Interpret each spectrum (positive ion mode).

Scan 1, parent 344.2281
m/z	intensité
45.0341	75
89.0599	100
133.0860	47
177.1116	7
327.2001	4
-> C14H30O8, seen as [M+NH4]+; assigned to heptaethylene glycol, OCCOCCOCCOCCOCCOCCOCCO. Class: Organooxygen compounds. tR 735 s.
Structure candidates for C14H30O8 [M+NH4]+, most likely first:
heptaethylene glycol, OCCOCCOCCOCCOCCOCCOCCO 96%
something else 4%
Fragment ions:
m/z 327.2001 C14H31O8+ loss of NH3
m/z 177.1116 C8H17O4+ (*CCOCCOCCOCCO)
m/z 133.0860 C6H13O3+ (*CCOCCOCCO)
m/z 89.0599 C4H9O2+ (*CCOCCO)
m/z 45.0341 C2H5O+

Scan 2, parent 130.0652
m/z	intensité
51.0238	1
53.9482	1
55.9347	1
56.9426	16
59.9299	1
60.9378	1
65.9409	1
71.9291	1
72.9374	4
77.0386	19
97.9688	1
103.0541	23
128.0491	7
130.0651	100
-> Ion formula C9H8N+; adduct and structure open. Possibly formed in the source. tR 728 s.
Fragment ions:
m/z 130.0651 C9H8N+ precursor
m/z 103.0541 C8H7+ loss of HCN
m/z 77.0386 C6H5+ loss of C3H3N
m/z 51.0238 C4H3+ loss of C5H5N

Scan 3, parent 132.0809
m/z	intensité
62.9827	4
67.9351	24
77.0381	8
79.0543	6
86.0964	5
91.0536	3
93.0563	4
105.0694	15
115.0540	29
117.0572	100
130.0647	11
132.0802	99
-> Ion formula C9H10N+; adduct and structure open. Possibly formed in the source. tR 729 s.
Fragment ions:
m/z 132.0802 C9H10N+ precursor
m/z 117.0572 C8H7N+•
m/z 115.0540 C9H7+ loss of NH3
m/z 105.0694 C8H9+ loss of HCN
m/z 79.0543 C6H7+ loss of C3H3N
m/z 77.0381 C6H5+ loss of C3H5N

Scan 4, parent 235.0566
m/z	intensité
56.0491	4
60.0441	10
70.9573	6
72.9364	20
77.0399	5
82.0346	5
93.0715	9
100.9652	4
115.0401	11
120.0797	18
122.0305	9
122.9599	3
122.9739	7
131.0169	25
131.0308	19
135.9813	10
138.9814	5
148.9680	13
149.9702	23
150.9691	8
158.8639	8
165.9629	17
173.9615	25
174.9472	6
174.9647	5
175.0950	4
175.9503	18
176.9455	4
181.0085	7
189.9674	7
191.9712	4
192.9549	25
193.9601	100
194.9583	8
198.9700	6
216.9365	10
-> Unknown. tR 768 s.

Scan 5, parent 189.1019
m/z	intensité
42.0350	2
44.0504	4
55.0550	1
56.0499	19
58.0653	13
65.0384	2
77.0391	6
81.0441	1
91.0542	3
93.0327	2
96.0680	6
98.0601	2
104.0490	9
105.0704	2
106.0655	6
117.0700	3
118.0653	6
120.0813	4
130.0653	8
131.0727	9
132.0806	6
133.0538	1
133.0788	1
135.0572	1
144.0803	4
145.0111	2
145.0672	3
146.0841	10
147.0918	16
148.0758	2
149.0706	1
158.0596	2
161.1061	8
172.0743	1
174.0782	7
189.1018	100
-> [M+H]+, C11H12N2O, Cc1cc(=O)n(-c2ccccc2)n1C, Antipyrine [level 2] A positional isomer or stereoisomer could give the same spectrum. (Organoheterocyclic compounds > Azoles). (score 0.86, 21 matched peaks). tR 754 s.
Fragment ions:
m/z 189.1018 C11H13N2O+ precursor
m/z 174.0782 C10H10N2O+•
m/z 161.1061 C10H13N2+ loss of CO
m/z 147.0918 C9H11N2+ loss of C2H2O
m/z 146.0841 C9H10N2+•
m/z 144.0803 C10H10N+ loss of CH3NO
m/z 132.0806 C9H10N+ loss of C2H3NO
m/z 131.0727 C9H9N+•
m/z 130.0653 C9H8N+ loss of C2H5NO
m/z 120.0813 C8H10N+ loss of C3H3NO
m/z 118.0653 C8H8N+ loss of C3H5NO
m/z 117.0700 C9H9+ loss of C2H4N2O
m/z 106.0655 C7H8N+ loss of C4H5NO
m/z 104.0490 C7H6N+ loss of C4H7NO
m/z 98.0601 C5H8NO+ loss of C6H5N
m/z 91.0542 C7H7+ loss of C4H6N2O
m/z 77.0391 C6H5+ phenyl
m/z 58.0653 C3H8N+
m/z 56.0499 C3H6N+

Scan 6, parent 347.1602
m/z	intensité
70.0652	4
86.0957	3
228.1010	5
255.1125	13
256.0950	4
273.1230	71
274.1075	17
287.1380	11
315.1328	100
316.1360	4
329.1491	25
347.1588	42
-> Ion formula C18H23N2O5+; adduct and structure open. tR 759 s.
Fragment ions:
m/z 347.1588 C18H23N2O5+ precursor
m/z 329.1491 C18H21N2O4+ loss of H2O
m/z 315.1328 C17H19N2O4+ loss of CH4O
m/z 287.1380 C16H19N2O3+ loss of C2H4O2
m/z 274.1075 C15H16NO4+ loss of C3H7NO
m/z 273.1230 C15H17N2O3+ loss of C3H6O2
m/z 255.1125 C15H15N2O2+ loss of C3H8O3
m/z 228.1010 C14H14NO2+
m/z 70.0652 C4H8N+

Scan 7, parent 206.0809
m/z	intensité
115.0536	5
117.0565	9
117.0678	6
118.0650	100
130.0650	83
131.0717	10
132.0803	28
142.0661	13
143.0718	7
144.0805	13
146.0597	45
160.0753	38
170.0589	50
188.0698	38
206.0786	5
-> Level 2: Indolelactic acid | C11H11NO3 | [M+H]+ | c12ccccc1[nH]cc2CC(O)C(=O)O. Compound class: Indoles and derivatives. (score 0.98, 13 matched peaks). tR 721 s.
Fragment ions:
m/z 206.0786 C11H12NO3+ precursor
m/z 188.0698 C11H10NO2+ loss of H2O
m/z 170.0589 C11H8NO+ loss of 2 H2O
m/z 160.0753 C10H10NO+ loss of CH2O2
m/z 146.0597 C9H8NO+ loss of C2H4O2
m/z 144.0805 C10H10N+ loss of CH2O3
m/z 132.0803 C9H10N+ (*Cc1c[nH]c2ccccc12)
m/z 131.0717 C9H9N+•
m/z 130.0650 C9H8N+ indolylmethyl (quinolinium)
m/z 118.0650 C8H8N+ (*c1c[nH]c2ccccc12)
m/z 115.0536 C9H7+ loss of C2H5NO3

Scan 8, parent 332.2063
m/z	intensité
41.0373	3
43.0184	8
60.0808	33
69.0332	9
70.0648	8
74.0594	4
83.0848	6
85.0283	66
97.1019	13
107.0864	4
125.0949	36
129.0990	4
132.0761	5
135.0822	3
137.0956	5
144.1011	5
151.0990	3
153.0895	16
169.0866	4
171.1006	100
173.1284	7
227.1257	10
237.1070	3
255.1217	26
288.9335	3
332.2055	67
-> CAR 9:1;O2, C16H29NO6, [M+H]+; acylcarnitine by its class-specific fragments. tR 776 s.
Fragment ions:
m/z 332.2055 C16H30NO6+ precursor
m/z 255.1217 C13H19O5+ loss of C3H11NO
m/z 171.1006 C9H15O3+
m/z 144.1011 C7H14NO2+
m/z 137.0956 C9H13O+
m/z 125.0949 C8H13O+
m/z 97.1019 C7H13+
m/z 85.0283 C4H5O2+
m/z 83.0848 C6H11+
m/z 74.0594 C3H8NO+
m/z 70.0648 C4H8N+
m/z 69.0332 C4H5O+
m/z 60.0808 C3H10N+
m/z 43.0184 C2H3O+

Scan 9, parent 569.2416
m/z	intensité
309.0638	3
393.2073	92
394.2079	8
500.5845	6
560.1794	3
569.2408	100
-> No annotation. tR 772 s.

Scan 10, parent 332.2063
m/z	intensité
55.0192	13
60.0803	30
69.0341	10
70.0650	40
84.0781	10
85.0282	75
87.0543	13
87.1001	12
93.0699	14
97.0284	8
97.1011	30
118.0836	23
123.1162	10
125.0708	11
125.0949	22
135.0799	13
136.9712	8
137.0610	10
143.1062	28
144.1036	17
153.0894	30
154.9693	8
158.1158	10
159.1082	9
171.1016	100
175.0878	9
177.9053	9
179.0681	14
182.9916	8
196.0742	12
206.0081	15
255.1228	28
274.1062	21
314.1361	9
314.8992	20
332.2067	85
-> Lipid: CAR 9:1;O2 (C16H29NO6, [M+H]+). tR 744 s.
Fragment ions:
m/z 332.2067 C16H30NO6+ precursor
m/z 255.1228 C13H19O5+ loss of C3H11NO
m/z 171.1016 C9H15O3+
m/z 143.1062 C8H15O2+
m/z 135.0799 C9H11O+
m/z 125.0949 C8H13O+
m/z 123.1162 C9H15+
m/z 97.1011 C7H13+
m/z 97.0284 C5H5O2+
m/z 93.0699 C7H9+
m/z 85.0282 C4H5O2+
m/z 70.0650 C4H8N+
m/z 69.0341 C4H5O+
m/z 60.0803 C3H10N+

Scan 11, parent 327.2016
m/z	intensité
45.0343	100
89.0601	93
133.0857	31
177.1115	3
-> C14H30O8, seen as [M+H]+; assigned to heptaethylene glycol, OCCOCCOCCOCCOCCOCCOCCO. Class: Organooxygen compounds. tR 735 s.
Structure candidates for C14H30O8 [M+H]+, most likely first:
heptaethylene glycol, OCCOCCOCCOCCOCCOCCOCCO 92%
something else 8%
Fragment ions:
m/z 133.0857 C6H13O3+ (*CCOCCOCCO)
m/z 89.0601 C4H9O2+ (*CCOCCO)
m/z 45.0343 C2H5O+

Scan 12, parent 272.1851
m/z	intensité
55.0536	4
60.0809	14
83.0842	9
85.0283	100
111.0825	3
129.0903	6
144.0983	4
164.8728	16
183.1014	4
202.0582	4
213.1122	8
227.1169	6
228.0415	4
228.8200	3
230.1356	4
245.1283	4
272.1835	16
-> Level 3: CAR 7:1 | C14H25NO4 | [M+H]+. tR 762 s.
Fragment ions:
m/z 272.1835 C14H26NO4+ precursor
m/z 213.1122 C11H17O4+ loss of C3H9N
m/z 129.0903 C7H13O2+
m/z 85.0283 C4H5O2+
m/z 60.0809 C3H10N+

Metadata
Source: Homo sapiens
Instrument: 6545 Q-TOF LC/MS
Dataset: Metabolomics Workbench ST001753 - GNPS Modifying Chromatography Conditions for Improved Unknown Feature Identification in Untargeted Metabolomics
